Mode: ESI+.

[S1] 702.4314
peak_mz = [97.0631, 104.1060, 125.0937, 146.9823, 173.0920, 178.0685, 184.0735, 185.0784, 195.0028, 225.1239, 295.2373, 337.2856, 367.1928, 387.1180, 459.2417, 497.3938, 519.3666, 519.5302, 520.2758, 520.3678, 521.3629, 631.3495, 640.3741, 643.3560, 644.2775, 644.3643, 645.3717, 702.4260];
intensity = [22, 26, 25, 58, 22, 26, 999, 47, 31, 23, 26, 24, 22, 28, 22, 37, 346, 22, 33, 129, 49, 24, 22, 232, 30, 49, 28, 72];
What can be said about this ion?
The ion is C34H66NNaO10P+. It comes off at 314 s.
Annotated peaks: 702.4260: precursor; 643.3560: C31H57NaO10P+ loss of C3H9N; 146.9823: C2H5NaO4P+

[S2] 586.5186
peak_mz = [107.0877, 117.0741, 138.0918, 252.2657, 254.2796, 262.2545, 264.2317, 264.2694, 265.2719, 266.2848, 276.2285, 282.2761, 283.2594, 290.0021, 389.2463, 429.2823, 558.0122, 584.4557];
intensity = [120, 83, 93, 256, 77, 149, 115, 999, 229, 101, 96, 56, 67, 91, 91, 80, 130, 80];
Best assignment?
[M+H]+ of Cer 38:5;O2, C38H67NO3. It comes off at 467 s.
Annotated peaks: 266.2848: C18H36N+; 264.2694: C18H34N+; 264.2317: C17H30NO+; 138.0918: C8H12NO+

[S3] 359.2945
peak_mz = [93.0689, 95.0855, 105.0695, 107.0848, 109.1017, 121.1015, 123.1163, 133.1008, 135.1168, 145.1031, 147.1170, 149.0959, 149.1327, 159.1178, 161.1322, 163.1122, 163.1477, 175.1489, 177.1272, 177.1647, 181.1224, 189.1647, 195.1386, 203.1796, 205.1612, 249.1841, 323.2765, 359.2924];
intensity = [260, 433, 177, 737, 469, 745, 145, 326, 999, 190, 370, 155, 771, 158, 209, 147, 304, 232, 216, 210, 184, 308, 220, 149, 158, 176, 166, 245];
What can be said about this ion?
Lithocholic acid, C24H40O3, [M+H-H2O]+, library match (level 2). SMILES CC(CCC(=O)O)C1CCC2C3CCC4CC(O)CCC4(C)C3CCC12C. It comes off at 253 s.
Annotated peaks: 359.2924: precursor; 249.1841: C16H25O2+; 203.1796: C15H23+; 195.1386: C12H19O2+; 189.1647: C14H21+; 181.1224: C11H17O2+; 177.1647: C13H21+; 177.1272: C12H17O+; 175.1489: C13H19+; 163.1477: C12H19+; 163.1122: C11H15O+; 161.1322: C12H17+; 159.1178: C12H15+; 149.1327: C11H17+; 149.0959: C10H13O+; 147.1170: C11H15+; 135.1168: C10H15+; 133.1008: C10H13+; 123.1163: C9H15+; 121.1015: C9H13+; 109.1017: C8H13+; 107.0848: C8H11+; 105.0695: C8H9+; 95.0855: C7H11+

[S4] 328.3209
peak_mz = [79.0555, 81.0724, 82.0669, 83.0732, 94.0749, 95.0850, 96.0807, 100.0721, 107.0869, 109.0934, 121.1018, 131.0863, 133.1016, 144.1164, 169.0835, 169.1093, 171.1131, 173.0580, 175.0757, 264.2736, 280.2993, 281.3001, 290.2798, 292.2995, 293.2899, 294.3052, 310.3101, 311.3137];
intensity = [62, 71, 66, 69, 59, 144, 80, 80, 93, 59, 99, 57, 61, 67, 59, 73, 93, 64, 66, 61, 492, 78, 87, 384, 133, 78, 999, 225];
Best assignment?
The ion is C20H42NO2+. It comes off at 227 s.
Annotated peaks: 310.3101: C20H40NO+ loss of H2O; 292.2995: C20H38N+ loss of 2 H2O; 280.2993: C19H38N+ loss of CH4O2; 133.1016: C10H13+; 121.1018: C9H13+; 96.0807: C6H10N+; 95.0850: C7H11+
Ranked candidates for C20H41NO2 [M+H]+: N,N-Dimethylsphingosine, CCCCCCCCCCCCCC=CC(O)C(CO)N(C)C, p=10%; something else, p=90%

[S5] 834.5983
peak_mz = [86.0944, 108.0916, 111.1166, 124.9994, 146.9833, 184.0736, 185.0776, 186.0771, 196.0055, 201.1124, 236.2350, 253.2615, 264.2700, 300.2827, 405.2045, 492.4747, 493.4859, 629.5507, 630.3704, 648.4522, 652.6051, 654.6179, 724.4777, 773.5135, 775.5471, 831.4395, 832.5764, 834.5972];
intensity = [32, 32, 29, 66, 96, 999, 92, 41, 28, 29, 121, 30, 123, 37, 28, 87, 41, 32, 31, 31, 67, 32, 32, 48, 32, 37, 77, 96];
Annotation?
[M+H]+ of PC 40:6, C48H84NO8P. It comes off at 393 s.
Annotated peaks: 834.5972: precursor; 652.6051: C44H78NO2+; 184.0736: C5H15NO4P+; 146.9833: C4H4O4P+; 124.9994: C2H6O4P+

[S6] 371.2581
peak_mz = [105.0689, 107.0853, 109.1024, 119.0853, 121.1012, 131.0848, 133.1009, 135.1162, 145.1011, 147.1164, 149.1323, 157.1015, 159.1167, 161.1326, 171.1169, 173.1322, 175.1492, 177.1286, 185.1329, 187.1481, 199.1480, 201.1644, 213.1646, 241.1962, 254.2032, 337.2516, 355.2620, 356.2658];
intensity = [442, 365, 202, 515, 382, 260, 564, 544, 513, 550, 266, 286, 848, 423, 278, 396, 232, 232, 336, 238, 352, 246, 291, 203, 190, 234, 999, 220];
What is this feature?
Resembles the [M+H-2H2O]+ spectrum of 1beta,3alpha,7alpha-Trihydroxy-5beta-cholan-24-oic Acid (CC(CCC(=O)O)C1CCC2C3C(O)CC4CC(O)CC(O)C4(C)C3CCC12C, m/z 373.2737); the precursor differs by -H2. That gives C24H35O3+. The link is tentative. It comes off at 152 s.
Annotated peaks: 254.2032: C19H26+•; 241.1962: C18H25+; 213.1646: C16H21+; 201.1644: C15H21+; 199.1480: C15H19+; 187.1481: C14H19+; 185.1329: C14H17+; 173.1322: C13H17+; 171.1169: C13H15+; 161.1326: C12H17+; 159.1167: C12H15+; 157.1015: C12H13+; 149.1323: C11H17+; 147.1164: C11H15+; 145.1011: C11H13+; 135.1162: C10H15+; 133.1009: C10H13+; 131.0848: C10H11+; 121.1012: C9H13+; 119.0853: C9H11+; 107.0853: C8H11+; 105.0689: C8H9+

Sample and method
Source: Mus musculus
Mass spectrometer: impact
Material: feces
Genotype: ApoE knockout
Project: ApoE-Knockout Mice Hypoxia Antibiotics
MassIVE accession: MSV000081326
